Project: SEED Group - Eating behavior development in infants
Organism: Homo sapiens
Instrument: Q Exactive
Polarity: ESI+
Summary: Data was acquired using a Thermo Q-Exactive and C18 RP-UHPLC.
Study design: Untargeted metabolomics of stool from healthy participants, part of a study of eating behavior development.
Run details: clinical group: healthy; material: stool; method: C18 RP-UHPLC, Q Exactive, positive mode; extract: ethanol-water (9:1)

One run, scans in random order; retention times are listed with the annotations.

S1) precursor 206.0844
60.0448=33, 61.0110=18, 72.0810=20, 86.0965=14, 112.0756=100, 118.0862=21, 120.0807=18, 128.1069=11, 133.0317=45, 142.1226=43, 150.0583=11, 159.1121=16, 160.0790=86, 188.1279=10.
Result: C8H16NO3S+; most likely C8H15NO3S as [M+H]+. No structure assigned. Class: Carboxylic acids and derivatives. tR 24 s.
Candidates for C8H15NO3S [M+H]+, with the chance of each: N-propanoyl-methionine, CCC(=O)NC(CCSC)C(=O)O (0.19) | not listed (0.81)
Peaks: 160.0790: C7H14NOS+ (CH2O2 lost) | 150.0583: C5H12NO2S+ (C3H4O lost) | 142.1226: C8H16NO+ (O2S lost) | 133.0317: C5H9O2S+ (C3H7NO lost) | 128.1069: C7H14NO+ (CH2O2S lost) | 120.0807: C8H10N+ (H6O3S lost) | 118.0862: C5H12NO2+ (C3H4OS lost) | 112.0756: C6H10NO+ (C2H6O2S lost) | 86.0965: C5H12N+ | 72.0810: C4H10N+ | 61.0110: C2H5S+ | 60.0448: C2H6NO+

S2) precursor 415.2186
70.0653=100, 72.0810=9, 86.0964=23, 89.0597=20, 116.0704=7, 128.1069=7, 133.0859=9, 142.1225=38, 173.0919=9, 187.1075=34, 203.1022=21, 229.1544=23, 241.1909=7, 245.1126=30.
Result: C18H31N4O7+; most likely C18H30N4O7 as [M+H]+. No structure assigned. tR 66 s.
Peaks: 245.1126: C10H17N2O5+ | 241.1909: C13H25N2O2+ | 229.1544: C11H21N2O3+ | 203.1022: C8H15N2O4+ | 187.1075: C8H15N2O3+ | 173.0919: C7H13N2O3+ | 142.1225: C8H16NO+ | 128.1069: C7H14NO+ | 116.0704: C5H10NO2+ | 89.0597: C4H9O2+ | 86.0964: C5H12N+ | 72.0810: C4H10N+ | 70.0653: C4H8N+

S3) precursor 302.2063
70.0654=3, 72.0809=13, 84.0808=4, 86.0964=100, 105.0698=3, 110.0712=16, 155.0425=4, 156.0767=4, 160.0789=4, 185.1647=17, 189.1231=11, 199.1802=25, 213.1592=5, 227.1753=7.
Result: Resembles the [M+H]+ spectrum of H-Leu-Ile-OH (CCC(C)C(NC(=O)C(N)CC(C)C)C(=O)O, m/z 245.1860); the precursor differs by +C2H3NO. Ion C14H28N3O4+, neutral C14H27N3O4. Treat the relationship as a lead only. tR 58 s.
Peaks: 199.1802: C11H23N2O+ | 189.1231: C8H17N2O3+ | 185.1647: C10H21N2O+ | 86.0964: C5H12N+ | 84.0808: C5H10N+ | 72.0809: C4H10N+ | 70.0654: C4H8N+

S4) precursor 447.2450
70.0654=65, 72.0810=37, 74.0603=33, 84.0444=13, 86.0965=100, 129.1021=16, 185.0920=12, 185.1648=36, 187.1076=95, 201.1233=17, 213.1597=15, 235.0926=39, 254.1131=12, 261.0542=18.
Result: C19H35N4O8+; most likely C19H34N4O8 as [M+H]+. No structure assigned. tR 41 s.
Peaks: 254.1131: C11H16N3O4+ | 235.0926: C8H15N2O6+ | 213.1597: C11H21N2O2+ | 201.1233: C9H17N2O3+ | 187.1076: C8H15N2O3+ | 185.1648: C10H21N2O+ | 185.0920: C8H13N2O3+ | 129.1021: C6H13N2O+ | 86.0965: C5H12N+ | 84.0444: C4H6NO+ | 74.0603: C3H8NO+ | 72.0810: C4H10N+ | 70.0654: C4H8N+

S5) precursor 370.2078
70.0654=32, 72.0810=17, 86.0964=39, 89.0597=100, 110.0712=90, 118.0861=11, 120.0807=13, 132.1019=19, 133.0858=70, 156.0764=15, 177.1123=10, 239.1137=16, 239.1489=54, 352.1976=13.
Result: C16H28N5O5+; most likely C16H27N5O5 as [M+H]+. No structure assigned. tR 53 s.
Peaks: 352.1976: C16H26N5O4+ (H2O lost) | 239.1137: C10H15N4O3+ | 177.1123: C8H17O4+ | 156.0764: C6H10N3O2+ | 132.1019: C6H14NO2+ | 120.0807: C8H10N+ | 118.0861: C5H12NO2+ | 110.0712: C5H8N3+ | 89.0597: C4H9O2+ | 86.0964: C5H12N+ | 72.0810: C4H10N+ | 70.0654: C4H8N+

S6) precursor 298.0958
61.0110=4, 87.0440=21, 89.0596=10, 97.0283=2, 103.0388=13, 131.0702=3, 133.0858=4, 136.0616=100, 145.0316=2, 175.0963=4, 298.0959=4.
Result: [M+H]+ of C11H15N5O3S. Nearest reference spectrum 5'-methylthioadenosine, CSCC1OC(n2cnc3c(N)ncnc32)C(O)C1O; the fit is partial, so an isomer is as likely. (5-deoxyribonucleosides). tR 60 s.
Peaks: 298.0959: precursor | 145.0316: C6H9O2S+ | 136.0616: C5H6N5+ | 97.0283: C5H5O2+ | 61.0110: C2H5S+

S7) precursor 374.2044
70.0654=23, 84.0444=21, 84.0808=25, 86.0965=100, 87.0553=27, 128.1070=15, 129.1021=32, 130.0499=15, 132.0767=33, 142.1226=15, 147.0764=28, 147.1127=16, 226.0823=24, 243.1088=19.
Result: C15H28N5O6+; most likely C15H27N5O6 as [M+H]+. No structure assigned. tR 38 s.
Peaks: 243.1088: C9H15N4O4+ | 226.0823: C9H12N3O4+ | 147.1127: C6H15N2O2+ | 147.0764: C5H11N2O3+ | 142.1226: C8H16NO+ | 132.0767: C4H10N3O2+ | 130.0499: C5H8NO3+ | 129.1021: C6H13N2O+ | 128.1070: C7H14NO+ | 87.0553: C3H7N2O+ | 86.0965: C5H12N+ | 84.0808: C5H10N+ | 84.0444: C4H6NO+ | 70.0654: C4H8N+

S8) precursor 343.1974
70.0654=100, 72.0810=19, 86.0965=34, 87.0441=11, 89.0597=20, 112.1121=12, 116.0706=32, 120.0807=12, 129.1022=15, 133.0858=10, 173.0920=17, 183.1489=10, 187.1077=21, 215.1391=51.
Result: C15H27N4O5+; most likely C15H26N4O5 as [M+H]+. No structure assigned. tR 34 s.
Candidates for C15H26N4O5 [M+H]+, with the chance of each: Leu-Asn-Pro, CC(C)CC(N)C(=O)NC(CC(N)=O)C(=O)N1CCCC1C(=O)O (0.05) | Gln-Val-Pro, CC(C)C(NC(=O)C(N)CCC(N)=O)C(=O)N1CCCC1C(=O)O (0.04) | Asn-Ile-Pro, CCC(C)C(NC(=O)C(N)CC(N)=O)C(=O)N1CCCC1C(=O)O (0.04) | not listed (0.87)
Peaks: 215.1391: C10H19N2O3+ | 187.1077: C8H15N2O3+ | 183.1489: C10H19N2O+ | 173.0920: C7H13N2O3+ | 129.1022: C6H13N2O+ | 120.0807: C8H10N+ | 116.0706: C5H10NO2+ | 112.1121: C7H14N+ | 89.0597: C4H9O2+ | 87.0441: C4H7O2+ | 86.0965: C5H12N+ | 72.0810: C4H10N+ | 70.0654: C4H8N+

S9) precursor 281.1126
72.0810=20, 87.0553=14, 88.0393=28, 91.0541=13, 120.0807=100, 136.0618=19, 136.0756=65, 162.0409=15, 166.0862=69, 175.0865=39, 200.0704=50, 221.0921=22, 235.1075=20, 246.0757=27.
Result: Level 3: C13H16N2O5 | [M+H]+ | Asp-Phe or isomer | C(=O)(O)C(Cc1ccccc1)N=C(O)C(N)CC(=O)O. Belongs to Organic acids and derivatives > Carboxylic acids and derivatives. tR 44 s.
Peaks: 246.0757: C13H12NO4+ (H2O + NH3 lost) | 235.1075: C12H15N2O3+ (CH2O2 lost) | 221.0921: C11H13N2O3+ (C2H4O2 lost) | 200.0704: C12H10NO2+ (CH7NO3 lost) | 175.0865: C10H11N2O+ | 166.0862: C9H12NO2+ | 120.0807: C8H10N+ | 91.0541: C7H7+ | 88.0393: C3H6NO2+

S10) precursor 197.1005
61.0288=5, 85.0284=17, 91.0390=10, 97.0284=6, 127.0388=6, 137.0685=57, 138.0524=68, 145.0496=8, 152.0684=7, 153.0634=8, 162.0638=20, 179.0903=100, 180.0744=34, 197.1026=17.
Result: Neutral formula C6H14N4O2 ([M+Na]+); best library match Arginine, SMILES N=C(N)NCCCC(N)C(=O)O. Belongs to Carboxylic acids and derivatives. tR 16 s.
Peaks: 197.1026: precursor | 180.0744: C6H11N3NaO2+ (NH3 lost) | 179.0903: C6H12N4NaO+ (H2O lost) | 138.0524: C5H9NNaO2+ (CH5N3 lost) | 137.0685: C5H10N2NaO+ (CH4N2O lost)

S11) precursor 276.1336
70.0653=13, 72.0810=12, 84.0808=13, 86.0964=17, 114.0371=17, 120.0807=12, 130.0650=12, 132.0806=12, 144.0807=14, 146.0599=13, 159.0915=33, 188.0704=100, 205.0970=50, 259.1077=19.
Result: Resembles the [M+H]+ spectrum of Leu-Trp (CC(C)CC(N)C(=O)NC(Cc1c[nH]c2ccccc12)C(=O)O, m/z 318.1812); the precursor differs by -C3H6. Ion C14H18N3O3+, neutral C14H17N3O3. The link is tentative. tR 79 s.
Peaks: 259.1077: C14H15N2O3+ (NH3 lost) | 205.0970: C11H13N2O2+ (C3H5NO lost) | 188.0704: C11H10NO2+ (C3H8N2O lost) | 159.0915: C10H11N2+ | 146.0599: C9H8NO+ | 144.0807: C10H10N+ | 132.0806: C9H10N+ | 130.0650: C9H8N+ | 120.0807: C8H10N+ | 86.0964: C5H12N+ | 84.0808: C5H10N+ | 72.0810: C4H10N+ | 70.0653: C4H8N+

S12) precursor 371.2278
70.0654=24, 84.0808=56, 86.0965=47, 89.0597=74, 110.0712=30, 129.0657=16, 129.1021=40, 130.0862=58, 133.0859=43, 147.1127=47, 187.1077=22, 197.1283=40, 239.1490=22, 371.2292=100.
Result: Ion formula C17H31N4O5+; adduct and structure open. tR 43 s.
Candidates, with the chance of each: Pyroglutamylisoleucyllysine, CCC(C)C(NC(=O)C1CCC(=O)N1)C(=O)NC(CCCCN)C(=O)O as [M+H]+ (0.20) | PyroGlu-Leu-Lys, CC(C)CC(NC(=O)C1CCC(=O)N1)C(=O)NC(CCCCN)C(=O)O as [M+H]+ (0.07) | glutamylisoleucyllysine, CCC(C)C(NC(=O)C(N)CCC(=O)O)C(=O)NC(CCCCN)C(=O)O as [M+H-H2O]+ (0.04) | glutamylleucyllysine, CC(C)CC(NC(=O)C(N)CCC(=O)O)C(=O)NC(CCCCN)C(=O)O as [M+H-H2O]+ (0.04) | not listed (0.65)
Peaks: 371.2292: precursor | 197.1283: C10H17N2O2+ | 187.1077: C8H15N2O3+ | 147.1127: C6H15N2O2+ | 130.0862: C6H12NO2+ | 129.1021: C6H13N2O+ | 129.0657: C5H9N2O2+ | 110.0712: C5H8N3+ | 86.0965: C5H12N+ | 84.0808: C5H10N+ | 70.0654: C4H8N+

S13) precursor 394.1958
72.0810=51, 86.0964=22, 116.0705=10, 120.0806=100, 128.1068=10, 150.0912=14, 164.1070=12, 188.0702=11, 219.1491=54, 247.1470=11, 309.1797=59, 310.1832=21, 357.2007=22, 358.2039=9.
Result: C19H28N3O6+; most likely C19H27N3O6 as [M+H]+. No structure assigned. tR 60 s.
Candidates for C19H27N3O6 [M+H]+, with the chance of each: Val-Phe-Glu, CC(C)C(N)C(=O)NC(Cc1ccccc1)C(=O)NC(CCC(=O)O)C(=O)O (0.54) | not listed (0.46)
Peaks: 309.1797: C16H25N2O4+ (C3H3NO2 lost) | 219.1491: C13H19N2O+ | 188.0702: C11H10NO2+ | 164.1070: C10H14NO+ | 150.0912: C9H12NO+ | 128.1068: C7H14NO+ | 120.0806: C8H10N+ | 116.0705: C5H10NO2+ | 86.0964: C5H12N+ | 72.0810: C4H10N+

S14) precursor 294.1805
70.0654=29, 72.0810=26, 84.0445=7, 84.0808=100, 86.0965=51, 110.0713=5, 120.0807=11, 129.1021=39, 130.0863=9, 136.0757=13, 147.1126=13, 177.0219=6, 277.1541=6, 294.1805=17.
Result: Tentative composition C15H24N3O3+. tR 139 s.
Peaks: 294.1805: precursor | 277.1541: C15H21N2O3+ (NH3 lost) | 147.1126: C6H15N2O2+ | 136.0757: C8H10NO+ | 130.0863: C6H12NO2+ | 129.1021: C6H13N2O+ | 120.0807: C8H10N+ | 110.0713: C5H8N3+ | 86.0965: C5H12N+ | 84.0808: C5H10N+ | 84.0445: C4H6NO+ | 72.0810: C4H10N+ | 70.0654: C4H8N+

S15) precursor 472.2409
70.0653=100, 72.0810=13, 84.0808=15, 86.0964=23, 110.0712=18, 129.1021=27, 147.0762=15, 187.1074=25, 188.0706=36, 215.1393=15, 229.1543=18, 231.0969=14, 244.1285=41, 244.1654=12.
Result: C20H34N5O8+; most likely C20H33N5O8 as [M+H]+. No structure assigned. tR 54 s.
Peaks: 244.1654: C11H22N3O3+ | 244.1285: C10H18N3O4+ | 231.0969: C9H15N2O5+ | 229.1543: C11H21N2O3+ | 215.1393: C10H19N2O3+ | 188.0706: C11H10NO2+ | 187.1074: C8H15N2O3+ | 147.0762: C5H11N2O3+ | 129.1021: C6H13N2O+ | 110.0712: C5H8N3+ | 86.0964: C5H12N+ | 84.0808: C5H10N+ | 72.0810: C4H10N+ | 70.0653: C4H8N+

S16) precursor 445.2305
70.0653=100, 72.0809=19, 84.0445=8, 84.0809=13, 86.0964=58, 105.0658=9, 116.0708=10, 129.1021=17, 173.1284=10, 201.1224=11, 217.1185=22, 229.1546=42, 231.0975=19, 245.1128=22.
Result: C19H33N4O8+; most likely C19H32N4O8 as [M+H]+. No structure assigned. tR 76 s.
Peaks: 245.1128: C10H17N2O5+ | 231.0975: C9H15N2O5+ | 229.1546: C11H21N2O3+ | 217.1185: C9H17N2O4+ | 201.1224: C9H17N2O3+ | 173.1284: C8H17N2O2+ | 129.1021: C6H13N2O+ | 116.0708: C5H10NO2+ | 105.0658: C3H9N2O2+ | 86.0964: C5H12N+ | 84.0809: C5H10N+ | 84.0445: C4H6NO+ | 72.0809: C4H10N+ | 70.0653: C4H8N+

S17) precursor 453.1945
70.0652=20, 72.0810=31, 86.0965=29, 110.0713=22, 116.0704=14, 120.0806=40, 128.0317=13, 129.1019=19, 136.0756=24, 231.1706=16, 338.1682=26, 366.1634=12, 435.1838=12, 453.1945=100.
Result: C18H30N4NaO8+; most likely C18H30N4O8 as [M+Na]+. No structure assigned. Class: Polypeptides. tR 62 s.
Peaks: 453.1945: precursor | 435.1838: C18H28N4NaO7+ (H2O lost) | 366.1634: C15H25N3NaO6+ (C3H5NO2 lost) | 338.1682: C14H25N3NaO5+ | 231.1706: C11H23N2O3+ | 136.0756: C8H10NO+ | 129.1019: C6H13N2O+ | 128.0317: C3H7NNaO3+ | 120.0806: C8H10N+ | 116.0704: C5H10NO2+ | 110.0713: C5H8N3+ | 86.0965: C5H12N+ | 72.0810: C4H10N+ | 70.0652: C4H8N+

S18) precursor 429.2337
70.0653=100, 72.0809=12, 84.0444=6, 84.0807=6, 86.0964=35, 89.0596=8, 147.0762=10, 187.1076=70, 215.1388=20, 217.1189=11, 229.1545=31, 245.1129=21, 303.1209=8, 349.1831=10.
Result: C19H33N4O7+; most likely C19H32N4O7 as [M+H]+. No structure assigned. tR 74 s.
Peaks: 245.1129: C10H17N2O5+ | 229.1545: C11H21N2O3+ | 217.1189: C9H17N2O4+ | 215.1388: C10H19N2O3+ | 187.1076: C8H15N2O3+ | 147.0762: C5H11N2O3+ | 89.0596: C4H9O2+ | 86.0964: C5H12N+ | 84.0807: C5H10N+ | 84.0444: C4H6NO+ | 72.0809: C4H10N+ | 70.0653: C4H8N+

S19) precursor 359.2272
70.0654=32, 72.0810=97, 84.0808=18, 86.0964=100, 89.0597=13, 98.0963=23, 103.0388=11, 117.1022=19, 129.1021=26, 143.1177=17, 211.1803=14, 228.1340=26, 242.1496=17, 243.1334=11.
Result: C16H31N4O5+; most likely C16H30N4O5 as [M+H]+. No structure assigned. tR 138 s.
Peaks: 243.1334: C11H19N2O4+ | 242.1496: C11H20N3O3+ | 228.1340: C10H18N3O3+ | 211.1803: C12H23N2O+ | 143.1177: C7H15N2O+ | 129.1021: C6H13N2O+ | 117.1022: C5H13N2O+ | 103.0388: C4H7O3+ | 98.0963: C6H12N+ | 89.0597: C4H9O2+ | 86.0964: C5H12N+ | 84.0808: C5H10N+ | 72.0810: C4H10N+ | 70.0654: C4H8N+

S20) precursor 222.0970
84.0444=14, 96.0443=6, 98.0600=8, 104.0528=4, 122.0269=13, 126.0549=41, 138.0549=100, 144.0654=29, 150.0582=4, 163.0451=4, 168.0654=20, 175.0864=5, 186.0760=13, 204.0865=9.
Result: C8H16NO6+; most likely C8H15NO6 as [M+H]+. No structure assigned. Class: Organooxygen compounds. tR 21 s.
Peaks: 204.0865: C8H14NO5+ (H2O lost) | 186.0760: C8H12NO4+ (2 H2O lost) | 168.0654: C8H10NO3+ (3 H2O lost) | 144.0654: C6H10NO3+ (C2H6O3 lost) | 138.0549: C7H8NO2+ (CH8O4 lost) | 126.0549: C6H8NO2+ (C2H8O4 lost) | 98.0600: C5H8NO+ | 96.0443: C5H6NO+ | 84.0444: C4H6NO+

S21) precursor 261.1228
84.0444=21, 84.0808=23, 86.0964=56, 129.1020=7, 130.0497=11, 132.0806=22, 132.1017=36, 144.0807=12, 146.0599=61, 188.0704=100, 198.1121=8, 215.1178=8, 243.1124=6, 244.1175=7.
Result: Ion formula C14H17N2O3+; adduct and structure open. tR 64 s.
Peaks: 243.1124: C14H15N2O2+ (H2O lost) | 215.1178: C13H15N2O+ (CH2O2 lost) | 188.0704: C11H10NO2+ (C3H7NO lost) | 146.0599: C9H8NO+ | 144.0807: C10H10N+ | 132.0806: C9H10N+ | 130.0497: C5H8NO3+ | 129.1020: C6H13N2O+ | 86.0964: C5H12N+ | 84.0808: C5H10N+ | 84.0444: C4H6NO+

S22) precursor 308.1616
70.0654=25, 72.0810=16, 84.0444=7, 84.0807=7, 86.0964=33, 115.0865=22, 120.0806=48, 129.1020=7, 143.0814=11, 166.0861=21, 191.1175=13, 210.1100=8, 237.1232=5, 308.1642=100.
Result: C15H22N3O4+; most likely C15H21N3O4 as [M+H]+. No structure assigned. tR 73 s.
Peaks: 237.1232: C12H17N2O3+ (C3H5NO lost) | 191.1175: C11H15N2O+ | 166.0861: C9H12NO2+ | 143.0814: C6H11N2O2+ | 129.1020: C6H13N2O+ | 120.0806: C8H10N+ | 115.0865: C5H11N2O+ | 86.0964: C5H12N+ | 84.0807: C5H10N+ | 84.0444: C4H6NO+ | 72.0810: C4H10N+ | 70.0654: C4H8N+

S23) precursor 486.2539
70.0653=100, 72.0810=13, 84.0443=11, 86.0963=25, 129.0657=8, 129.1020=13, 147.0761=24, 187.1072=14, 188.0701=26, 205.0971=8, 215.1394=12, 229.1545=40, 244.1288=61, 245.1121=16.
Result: Ion formula C21H36N5O8+; adduct and structure open. tR 62 s.
Peaks: 244.1288: C10H18N3O4+ | 229.1545: C11H21N2O3+ | 215.1394: C10H19N2O3+ | 205.0971: C11H13N2O2+ | 188.0701: C11H10NO2+ | 187.1072: C8H15N2O3+ | 147.0761: C5H11N2O3+ | 129.1020: C6H13N2O+ | 129.0657: C5H9N2O2+ | 86.0963: C5H12N+ | 84.0443: C4H6NO+ | 72.0810: C4H10N+ | 70.0653: C4H8N+

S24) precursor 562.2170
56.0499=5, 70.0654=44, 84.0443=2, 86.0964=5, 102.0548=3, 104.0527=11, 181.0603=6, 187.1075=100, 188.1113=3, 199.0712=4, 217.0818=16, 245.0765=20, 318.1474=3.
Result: C22H36N5O10S+; most likely C22H35N5O10S as [M+H]+. No structure assigned. tR 67 s.
Candidates for C22H35N5O10S [M+H]+, with the chance of each: CSCCC(NC(=O)C(CCC(=O)O)NC(=O)C(N)CC(=O)O)C(=O)N1CCCC1C(=O)NC(C)C(=O)O (in silico) (0.16) | not listed (0.84)
Peaks: 245.0765: C9H13N2O6+ | 217.0818: C8H13N2O5+ | 187.1075: C8H15N2O3+ | 181.0603: C8H9N2O3+ | 104.0527: C4H10NS+ | 86.0964: C5H12N+ | 70.0654: C4H8N+ | 56.0499: C3H6N+

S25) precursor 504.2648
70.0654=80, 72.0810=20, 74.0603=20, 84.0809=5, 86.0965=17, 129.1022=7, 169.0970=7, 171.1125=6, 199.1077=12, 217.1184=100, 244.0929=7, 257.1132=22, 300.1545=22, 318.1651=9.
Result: C21H38N5O9+; most likely C21H37N5O9 as [M+H]+. No structure assigned. Class: Polypeptides. tR 36 s.
Candidates for C21H37N5O9 [M+H]+, with the chance of each: CC(C)C(N)C(=O)NC(CO)C(=O)NC(C(=O)N1CCCC1C(=O)NC(C(=O)O)C(C)O)C(C)O (in silico) (0.11) | not listed (0.89)
Peaks: 318.1651: C13H24N3O6+ | 300.1545: C13H22N3O5+ | 257.1132: C11H17N2O5+ | 244.0929: C9H14N3O5+ | 217.1184: C9H17N2O4+ | 199.1077: C9H15N2O3+ | 171.1125: C8H15N2O2+ | 169.0970: C8H13N2O2+ | 129.1022: C6H13N2O+ | 86.0965: C5H12N+ | 84.0809: C5H10N+ | 74.0603: C3H8NO+ | 72.0810: C4H10N+ | 70.0654: C4H8N+

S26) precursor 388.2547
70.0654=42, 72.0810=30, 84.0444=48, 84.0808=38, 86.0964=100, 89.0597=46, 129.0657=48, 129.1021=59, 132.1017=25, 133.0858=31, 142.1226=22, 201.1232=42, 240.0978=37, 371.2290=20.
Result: C17H34N5O5+; most likely C17H30N4O5 as [M+NH4]+. No structure assigned. tR 50 s.
Peaks: 371.2290: C17H31N4O5+ (NH3 lost) | 201.1232: C9H17N2O3+ | 142.1226: C8H16NO+ | 132.1017: C6H14NO2+ | 129.1021: C6H13N2O+ | 129.0657: C5H9N2O2+ | 86.0964: C5H12N+ | 84.0808: C5H10N+ | 84.0444: C4H6NO+ | 72.0810: C4H10N+ | 70.0654: C4H8N+

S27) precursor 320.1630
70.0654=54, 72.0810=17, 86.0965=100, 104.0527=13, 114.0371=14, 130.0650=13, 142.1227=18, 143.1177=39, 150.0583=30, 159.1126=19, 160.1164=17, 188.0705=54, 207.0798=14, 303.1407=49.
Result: C13H26N3O4S+; most likely C13H25N3O4S as [M+H]+. No structure assigned. tR 118 s.
Candidates for C13H25N3O4S [M+H]+, with the chance of each: Ile-Gly-Met, CCC(C)C(N)C(=O)NCC(=O)NC(CCSC)C(=O)O (0.30) | not listed (0.70)
Peaks: 207.0798: C7H15N2O3S+ | 159.1126: C7H15N2O2+ | 150.0583: C5H12NO2S+ | 143.1177: C7H15N2O+ | 142.1227: C8H16NO+ | 130.0650: C9H8N+ | 114.0371: C5H8NS+ | 104.0527: C4H10NS+ | 86.0965: C5H12N+ | 72.0810: C4H10N+ | 70.0654: C4H8N+
